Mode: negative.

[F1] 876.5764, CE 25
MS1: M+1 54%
168.0426, 5 [C4H11NO4P-]
224.0690, 4
229.1947, 5
281.2486, 69 [C18H33O2-]
283.2432, 37 [C21H31-]
301.2251, 3
327.2328, 100 [C22H31O2-]
488.3134, 2
506.3245, 18 [C25H49NO7P-]
816.5556, 99 [C47H79NO8P-]
ID: phosphatidylcholine; PC 18:1_22:6; C48H82NO8P; [M+HCOO]-. Chain lengths come from the fragments; sn-positions and double-bond positions are open. Elutes at 8.5 min.

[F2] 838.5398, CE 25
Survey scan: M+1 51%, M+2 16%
78.9577, 2
140.0110, 7 [C2H7NO4P-]
196.0374, 6 [C5H11NO5P-]
229.1954, 6 [C17H25-]
283.2430, 42 [C21H31-]
327.2329, 100 [C22H31O2-]
329.2491, 4
331.2643, 71 [C22H35O2-]
528.3102, 16
838.5399, 45 [C49H77NO8P- (precursor)]
ID: Lipid: PE 22:4_22:6 (C49H78NO8P, [M-H]-). Elutes at 8.5 min.

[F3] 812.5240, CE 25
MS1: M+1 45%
140.0108, 10 [C2H7NO4P-]
196.0377, 8 [C5H11NO5P-]
283.2428, 41 [C21H31-]
285.2584, 8 [C21H33-]
303.2329, 35 [C20H31O2-]
305.2485, 77 [C20H33O2-]
327.2328, 100 [C22H31O2-]
329.2488, 35 [C22H33O2-]
502.2936, 16 [C25H45NO7P-]
812.5237, 59 [C47H75NO8P- (precursor)]
ID: Lipid: PE 42:9 (C47H76NO8P, [M-H]-). Sum composition; the individual chains are not resolved. Elutes at 8.5 min.

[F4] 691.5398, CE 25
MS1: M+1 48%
78.9579, 6
140.0110, 26 [C2H7NO4P-]
172.8805, 1
227.2012, 3 [C14H27O2-]
228.2050, 1
241.2169, 6 [C15H29O2-]
255.2328, 12 [C16H31O2-]
256.2369, 1
301.2315, 1
691.5408, 100 [C37H76N2O7P- (precursor)]
ID: Ion C37H76N2O7P-, likely [M-H]- of C37H77N2O7P; structure open. Likely class: Organic phosphoric acids and derivatives. Elutes at 8.5 min.

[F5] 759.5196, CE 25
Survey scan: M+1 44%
152.9949, 11 [C3H6O5P-]
255.2326, 6 [C16H31O2-]
267.2332, 3
269.2486, 36 [C17H33O2-]
279.2328, 100 [C18H31O2-]
281.2484, 8 [C18H33O2-]
293.2487, 18 [C19H33O2-]
405.2390, 4
497.2887, 4
759.5187, 91 [C41H76O10P- (precursor)]
ID: [M-H]- of PG 17:0_18:2, C41H77O10P (rule-based lipid annotation). Double-bond positions are not determined. Elutes at 8.5 min.

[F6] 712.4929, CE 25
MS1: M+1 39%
140.0108, 3
253.2166, 5 [C16H29O2-]
255.2327, 39 [C16H31O2-]
277.2172, 100 [C18H29O2-]
279.2328, 10 [C18H31O2-]
452.2789, 6 [C21H43NO7P-]
712.4930, 29 [C39H71NO8P- (precursor)]
ID: phosphatidylethanolamine; PE 16:0_18:3; C39H72NO8P; [M-H]-. Elutes at 8.5 min.

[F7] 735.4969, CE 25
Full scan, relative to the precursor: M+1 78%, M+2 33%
255.2328, 25 [C16H31O2-]
259.2419, 6 [C19H31-]
276.0380, 5
281.2485, 50 [C18H33O2-]
301.2159, 16
303.2326, 100 [C20H31O2-]
329.2484, 35 [C22H33O2-]
449.2658, 8 [C22H42O7P-]
525.9337, 5
735.5004, 40 [C42H72O8P- (precursor)]
ID: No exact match. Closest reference: PE 38:5 ([M-H]- 764.5236), shifted by -29.0265 (-CH3N). Likely C42H73O8P, observed as [M-H]-. The link is tentative. Elutes at 8.5 min.

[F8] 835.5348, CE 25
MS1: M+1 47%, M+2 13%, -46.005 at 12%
152.9950, 10 [C3H6O5P-]
241.0116, 15 [C6H10O8P-]
255.2327, 12 [C16H31O2-]
281.2485, 17 [C18H33O2-]
283.2645, 10 [C18H35O2-]
284.2680, 6
417.2415, 10 [C21H38O6P-]
579.2948, 8 [C27H48O11P-]
748.5004, 10
835.5349, 100 [C43H80O13P- (precursor)]
ID: Fragments are those of a phosphatidylinositol. Mass fits PI 16:0_18:1, C43H81O13P, as [M-H]-. Elutes at 8.5 min.

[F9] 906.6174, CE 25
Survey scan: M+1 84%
89.0234, 20 [C3H5O3-]
101.0235, 20 [C4H5O3-]
179.0573, 13
327.2338, 22
331.2601, 15
536.5027, 14
698.5670, 17
838.5447, 20 [C46H78O13-•]
860.6115, 100 [C46H86NO13-]
888.5363, 10
ID: Ion formula C47H88NO15-; adduct and structure open. Likely class: Sphingolipids. Elutes at 8.5 min.

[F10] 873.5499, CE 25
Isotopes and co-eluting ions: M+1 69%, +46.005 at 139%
97.0603, 4
152.9948, 4 [C3H6O5P-]
223.0013, 3 [C6H8O7P-]
241.0116, 15 [C6H10O8P-]
269.2480, 16 [C17H33O2-]
297.0384, 3 [C9H14O9P-]
305.2487, 18 [C20H33O2-]
405.2393, 9
567.2955, 7
873.5511, 100 [C46H82O13P- (precursor)]
ID: Level 3: PI 17:0_20:3 | C46H83O13P | [M-H]-. Chain lengths come from the fragments; sn-positions and double-bond positions are open. Elutes at 8.5 min.

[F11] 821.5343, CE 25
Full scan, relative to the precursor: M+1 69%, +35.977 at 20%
152.9950, 11 [C3H6O5P-]
171.0053, 4 [C3H8O6P-]
229.1955, 5 [C17H25-]
283.2374, 12
283.2699, 42
327.2328, 73 [C22H31O2-]
419.2570, 3
493.2920, 4 [C24H46O8P-]
511.3024, 10 [C24H48O9P-]
821.5342, 100 [C46H78O10P- (precursor)]
ID: Tentative composition C46H78O10P-. Elutes at 8.5 min.

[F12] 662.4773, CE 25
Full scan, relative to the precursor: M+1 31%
160.0671, 2
196.9195, 2
241.1887, 3
241.2170, 100 [C15H29O2-]
301.2390, 3
438.2626, 7 [C20H41NO7P-]
662.4754, 25 [C35H69NO8P- (precursor)]
ID: Lipid PE 30:0 (C35H70NO8P, [M-H]-); chains and positions are not fixed. Elutes at 8.6 min.

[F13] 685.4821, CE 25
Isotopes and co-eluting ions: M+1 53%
110.9845, 3
255.2330, 33 [C16H31O2-]
279.2330, 100 [C18H31O2-]
301.2098, 2
423.2505, 6 [C20H40O7P-]
685.4822, 18 [C38H70O8P- (precursor)]
ID: Ion C38H70O8P-, likely [M-H]- of C38H71O8P; structure open. Likely class: Glycerophospholipids. Elutes at 8.6 min.
Chance of each structure for C38H71O8P [M-H]-: CCCCCC=CCC=CCCCCCCCC(=O)OCC(COP(=O)(O)OC)OC(=O)CCCCCCCCCCCCCCC (in silico) (0.13); CCCCCCC=CCCCCCCCC(=O)OCC(COP(=O)(O)OC)OC(=O)CCCCCCCC=CCCCCCCCC (0.11); CCCCCCCC=CCCCCCCCC(=O)OCC(COP(=O)(O)OC)OC(=O)CCCCCCCC=CCCCCCCC (0.04); other (0.72)

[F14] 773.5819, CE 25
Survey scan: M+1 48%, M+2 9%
78.9579, 3
168.0425, 10 [C4H11NO4P-]
713.5607, 100 [C40H78N2O6P-]
ID: Level 3: SM 36:2;O2 | C41H81N2O6P | [M+HCOO]-. Elutes at 8.6 min.

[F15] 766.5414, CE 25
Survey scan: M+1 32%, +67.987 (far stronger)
168.0424, 4
224.0688, 3
255.2329, 44 [C16H31O2-]
259.2431, 7 [C19H31-]
303.2329, 100 [C20H31O2-]
480.3097, 9 [C23H47NO7P-]
766.5392, 25 [C43H77NO8P- (precursor)]
ID: Ion formula C43H77NO8P-; adduct and structure open. Likely class: Glycerophospholipids. Elutes at 8.6 min.

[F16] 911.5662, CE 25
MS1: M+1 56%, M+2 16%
78.9579, 3
152.9951, 6 [C3H6O5P-]
223.0008, 4 [C6H8O7P-]
241.0116, 19 [C6H10O8P-]
283.2642, 19 [C18H35O2-]
297.0378, 3 [C9H14O9P-]
329.2487, 17 [C22H33O2-]
419.2569, 11 [C21H40O6P-]
581.3096, 9 [C27H50O11P-]
911.5660, 100 [C49H84O13P- (precursor)]
ID: PI 18:0_22:5, C49H85O13P, [M-H]-; phosphatidylinositol by its class-specific fragments. Elutes at 8.6 min.

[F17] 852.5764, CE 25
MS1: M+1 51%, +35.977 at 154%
88.0607, 3
168.0423, 3
224.0696, 2
255.2329, 45 [C16H31O2-]
281.2484, 6 [C18H33O2-]
285.2585, 6 [C21H33-]
303.2331, 10 [C20H31O2-]
329.2486, 100 [C22H33O2-]
480.3098, 9 [C23H47NO7P-]
792.5556, 71 [C45H79NO8P-]
ID: Lipid: PC 16:0_22:5 (C46H82NO8P, [M+HCOO]-). Chain lengths come from the fragments; sn-positions and double-bond positions are open. Elutes at 8.6 min.

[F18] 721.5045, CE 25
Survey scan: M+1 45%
152.9952, 6 [C3H6O5P-]
255.2327, 100 [C16H31O2-]
391.2253, 4 [C19H36O6P-]
465.2618, 3
483.2727, 4
721.5027, 63 [C38H74O10P- (precursor)]
ID: Level 3: PG 16:0_16:0 | C38H75O10P | [M-H]-. Branching and the place of the chain on the backbone are not determined. Elutes at 8.7 min.

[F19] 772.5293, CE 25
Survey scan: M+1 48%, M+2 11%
285.2586, 6 [C21H33-]
329.2487, 100 [C22H33O2-]
442.2738, 6
460.2838, 14 [C23H43NO6P-]
772.5285, 31 [C45H75NO7P- (precursor)]
ID: Ion C45H75NO7P-, likely [M-H]- of C45H76NO7P; structure open. Likely class: Glycerophospholipids. Elutes at 8.7 min.

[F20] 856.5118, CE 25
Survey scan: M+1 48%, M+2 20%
281.2486, 65 [C18H33O2-]
283.2426, 33 [C21H31-]
301.2264, 7
303.2331, 7 [C20H31O2-]
304.2362, 10
305.2402, 8
327.2331, 100 [C22H31O2-]
478.2942, 17
788.5248, 88 [C45H75NO8P-]
796.5674, 18
ID: Lipid PE 40:7 (C45H76NO8P, [M-H+HCOONa]-); chains and positions are not fixed. This ion alone may not settle the call. Elutes at 8.8 min.

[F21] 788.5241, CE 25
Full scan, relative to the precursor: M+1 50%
140.0111, 6 [C2H7NO4P-]
196.0375, 5 [C5H11NO5P-]
229.1961, 7 [C17H25-]
281.2486, 71 [C18H33O2-]
283.2432, 38 [C21H31-]
301.2244, 4
327.2328, 100 [C22H31O2-]
460.2828, 3
478.2937, 16 [C23H45NO7P-]
788.5252, 48 [C45H75NO8P- (precursor)]
ID: Fragments are those of a phosphatidylethanolamine. Mass fits PE 18:1_22:6, C45H76NO8P, as [M-H]-. Chain lengths come from the fragments; sn-positions and double-bond positions are open. Co-elutes with F20, which gives this ion as a fragment: possibly formed in the source. Elutes at 8.8 min.

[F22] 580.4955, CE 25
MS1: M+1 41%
235.2059, 5 [C16H27O-]
237.2230, 3
254.2479, 4 [C16H32NO-]
255.2336, 4
261.2225, 3
280.2645, 14 [C18H34NO-]
296.2609, 4
301.2357, 4
504.4787, 6 [C33H62NO2-]
534.4893, 100 [C34H64NO3-]
ID: Ion formula C35H66NO5-; adduct and structure open. Likely class: Fatty Acyls. Elutes at 8.8 min.

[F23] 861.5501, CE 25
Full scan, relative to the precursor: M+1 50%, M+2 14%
152.9949, 4 [C3H6O5P-]
223.0008, 4 [C6H8O7P-]
241.0116, 15 [C6H10O8P-]
279.2327, 16 [C18H31O2-]
283.2643, 17 [C18H35O2-]
297.0379, 2 [C9H14O9P-]
419.2575, 9 [C21H40O6P-]
581.3106, 9 [C27H50O11P-]
599.3235, 2
861.5497, 100 [C45H82O13P- (precursor)]
ID: PI 18:0_18:2, C45H83O13P, [M-H]-; phosphatidylinositol by its class-specific fragments. Chain lengths come from the fragments; sn-positions and double-bond positions are open. Elutes at 8.8 min.

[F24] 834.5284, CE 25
78.9579, 15
152.9951, 38 [C3H6O5P-]
283.2689, 70
327.2330, 100 [C22H31O2-]
419.2573, 56 [C21H40O6P-]
437.2677, 25 [C21H42O7P-]
464.3146, 26 [C23H47NO6P-]
747.4980, 54 [C43H72O8P-]
774.5455, 79
834.5324, 14 [C46H77NO10P- (precursor)]
ID: Ion formula C46H77NO10P-; adduct and structure open. Likely class: Glycerophospholipids. Elutes at 8.8 min.

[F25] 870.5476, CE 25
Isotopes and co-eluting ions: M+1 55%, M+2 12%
112.9846, 100 [C2H2NaO4-]
255.2329, 2
279.2325, 3
303.2338, 3
742.5380, 3
870.5529, 2 [C44H82NNaO12P- (precursor)]
ID: Ion formula C44H82NNaO12P-; adduct and structure open. This ion alone may not settle the call. Elutes at 8.9 min.

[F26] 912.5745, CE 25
109.1080, 6
152.9958, 6
168.0457, 7 [C11H6NO-]
185.1027, 8
241.0114, 18
283.2654, 12
329.2490, 9 [C22H33O2-]
442.1631, 7
626.8669, 7
912.5692, 100 [C50H84NNaO10P- (precursor)]
ID: Ion formula C50H84NNaO10P-; adduct and structure open. This ion alone may not settle the call. Elutes at 8.9 min.

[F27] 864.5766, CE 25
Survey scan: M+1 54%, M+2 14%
168.0424, 5 [C4H11NO4P-]
224.0690, 4 [C7H15NO5P-]
229.1958, 5 [C17H25-]
269.2486, 67 [C17H33O2-]
283.2430, 37 [C21H31-]
327.2329, 100 [C22H31O2-]
476.3143, 2
494.3256, 18 [C24H49NO7P-]
804.5556, 97 [C46H79NO8P-]
ID: Fragments are those of a phosphatidylcholine. Mass fits PC 17:0_22:6, C47H82NO8P, as [M+HCOO]-. Double-bond positions are not determined. Elutes at 8.9 min.

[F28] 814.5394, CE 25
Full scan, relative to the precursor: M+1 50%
140.0110, 8 [C2H7NO4P-]
196.0374, 7 [C5H11NO5P-]
229.1958, 7 [C17H25-]
283.2431, 41 [C21H31-]
305.2483, 16 [C20H33O2-]
307.2643, 83 [C20H35O2-]
327.2328, 100 [C22H31O2-]
329.2485, 28 [C22H33O2-]
504.3099, 18 [C25H47NO7P-]
814.5399, 58 [C47H77NO8P- (precursor)]
ID: Fragments are those of a phosphatidylethanolamine. Mass fits PE 20:2_22:6, C47H78NO8P, as [M-H]-. Elutes at 8.9 min.

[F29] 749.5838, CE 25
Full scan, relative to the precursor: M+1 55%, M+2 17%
78.9580, 3
168.0423, 10 [C4H11NO4P-]
255.2329, 3
256.2359, 2
281.2485, 6 [C18H33O2-]
282.2520, 6
283.2552, 3
689.5607, 100 [C38H78N2O6P-]
ID: Fragments are those of a sphingomyelin. Mass fits SM 34:0;O2, C39H81N2O6P, as [M+HCOO]-. Elutes at 8.9 min.

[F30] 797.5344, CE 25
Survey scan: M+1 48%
152.9950, 8 [C3H6O5P-]
171.0062, 2
259.2433, 7 [C19H31-]
283.2642, 37 [C18H35O2-]
301.2224, 3
303.2329, 100 [C20H31O2-]
419.2568, 2
493.2946, 3
511.3050, 6 [C24H48O9P-]
797.5348, 78 [C44H78O10P- (precursor)]
ID: PG 18:0_20:4, C44H79O10P, [M-H]-; phosphatidylglycerol (or its isomer BMP) by its class-specific fragments. Double-bond positions are not determined. Elutes at 8.9 min.

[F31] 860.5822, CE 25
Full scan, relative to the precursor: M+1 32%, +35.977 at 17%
88.9502, 3
229.1963, 6 [C17H25-]
283.2430, 35 [C21H31-]
327.2329, 100 [C22H31O2-]
472.3203, 7
490.3303, 29 [C25H49NO6P-]
800.5606, 92 [C47H79NO7P-]
ID: Lipid PC O-40:8 (C48H82NO7P, [M+HCOO]-); chains and positions are not fixed. Elutes at 8.9 min.

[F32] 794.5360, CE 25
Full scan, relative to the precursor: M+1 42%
255.2320, 7 [C16H31O2-]
259.2432, 6 [C19H31-]
279.2328, 17 [C18H31O2-]
283.2643, 34 [C18H35O2-]
301.2262, 5
303.2328, 100 [C20H31O2-]
304.2371, 7
508.3029, 6 [C24H47NO8P-]
742.5352, 10
794.5356, 71 [C44H77NO9P- (precursor)]
ID: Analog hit: PE 38:4 | [M-H]- | delta +27.9949 | +CO. Likely C44H78NO9P, observed as [M-H]-. The formula is firmer than the structure. Elutes at 8.9 min.

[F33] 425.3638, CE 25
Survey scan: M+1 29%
87.0440, 6
301.2107, 4
337.3102, 7 [C22H41O2-]
351.3273, 8 [C23H43O2-]
355.3230, 12
365.3425, 38 [C24H45O2-]
369.3385, 9
383.3530, 100 [C24H47O3-]
425.3630, 9 [C26H49O4- (precursor)]
ID: Ion formula C26H49O4-; adduct and structure open. Likely class: Fatty Acyls. Elutes at 8.9 min.

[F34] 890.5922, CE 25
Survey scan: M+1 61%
168.0439, 6 [C4H11NO4P-]
229.1960, 6 [C17H25-]
265.0174, 3
283.2429, 35 [C21H31-]
295.2642, 68 [C19H35O2-]
301.2001, 10
301.2442, 8
327.2330, 100 [C22H31O2-]
520.3430, 16 [C33H46NO4-]
830.5710, 92 [C48H81NO8P-]
ID: Fragments are those of a phosphatidylcholine. Mass fits PC 19:1_22:6, C49H84NO8P, as [M+HCOO]-. Chain lengths come from the fragments; sn-positions and double-bond positions are open. Elutes at 8.9 min.

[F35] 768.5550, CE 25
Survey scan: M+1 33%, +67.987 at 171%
168.0424, 3
224.0691, 2
279.2328, 100 [C18H31O2-]
281.2482, 54 [C18H33O2-]
506.3250, 5 [C25H49NO7P-]
768.5547, 27 [C43H79NO8P- (precursor)]
ID: Ion C43H79NO8P-, likely [M-H]- of C43H80NO8P; structure open. Likely class: Glycerophospholipids. Elutes at 9.0 min.
Chance of each structure for C43H80NO8P [M-H]-: PE-NMe2(18:2(9Z,12Z)/18:1(9Z)), CCCCCC=CCC=CCCCCCCCC(=O)OCC(COP(=O)(O)OCCN(C)C)OC(=O)CCCCCCCC=CCCCCCCCC (0.14); PE-NMe2(18:1(9Z)/18:2(9Z,12Z)), CCCCCC=CCC=CCCCCCCCC(=O)OC(COC(=O)CCCCCCCC=CCCCCCCCC)COP(=O)(O)OCCN(C)C (0.03); other (0.83)

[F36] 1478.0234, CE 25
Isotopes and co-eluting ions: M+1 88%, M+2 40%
82.0556, 2
140.0112, 3
255.2328, 34 [C16H31O2-]
259.2424, 6 [C19H31-]
303.2328, 100 [C20H31O2-]
452.2790, 10
738.5085, 70
ID: Ion formula C82H147N2O16P2-; adduct and structure open. Likely class: Glycerophospholipids. This ion alone may not settle the call. Elutes at 9.0 min.

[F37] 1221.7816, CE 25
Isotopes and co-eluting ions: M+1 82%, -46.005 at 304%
205.1595, 16 [C14H21O-]
301.2102, 6
521.2786, 12
697.4334, 3
739.4442, 23 [C43H63O10-]
751.4445, 3
915.6001, 5 [C56H83O10-]
957.6114, 27 [C58H85O11-]
969.6059, 6
1175.7776, 100 [C73H107O12-]
ID: Ion formula C74H109O14-; adduct and structure open. Likely class: Carboxylic acids and derivatives. Elutes at 9.0 min.

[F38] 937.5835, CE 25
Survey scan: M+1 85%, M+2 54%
152.9955, 7 [C3H6O5P-]
223.0018, 5 [C6H8O7P-]
241.0123, 23 [C6H10O8P-]
283.2636, 16 [C18H35O2-]
301.2020, 7 [C16H29O5-]
301.2404, 8
355.2618, 19 [C17H40O5P-]
419.2586, 14 [C28H35O3-]
581.3121, 10
937.5844, 100 [C51H86O13P- (precursor)]
ID: Fragments are those of a phosphatidylinositol. Mass fits PI 18:0_24:6, C51H87O13P, as [M-H]-. Elutes at 9.0 min.

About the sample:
Species: Mus musculus
Mass spectrometer: Thermo Q Exactive Plus Orbitrap
Genotype: wild type
Time: 3 h NAC
Method: negative mode, reversed phase C18
Treatment: 24 h fasting then N-acetylcysteine
Material: liver
Sample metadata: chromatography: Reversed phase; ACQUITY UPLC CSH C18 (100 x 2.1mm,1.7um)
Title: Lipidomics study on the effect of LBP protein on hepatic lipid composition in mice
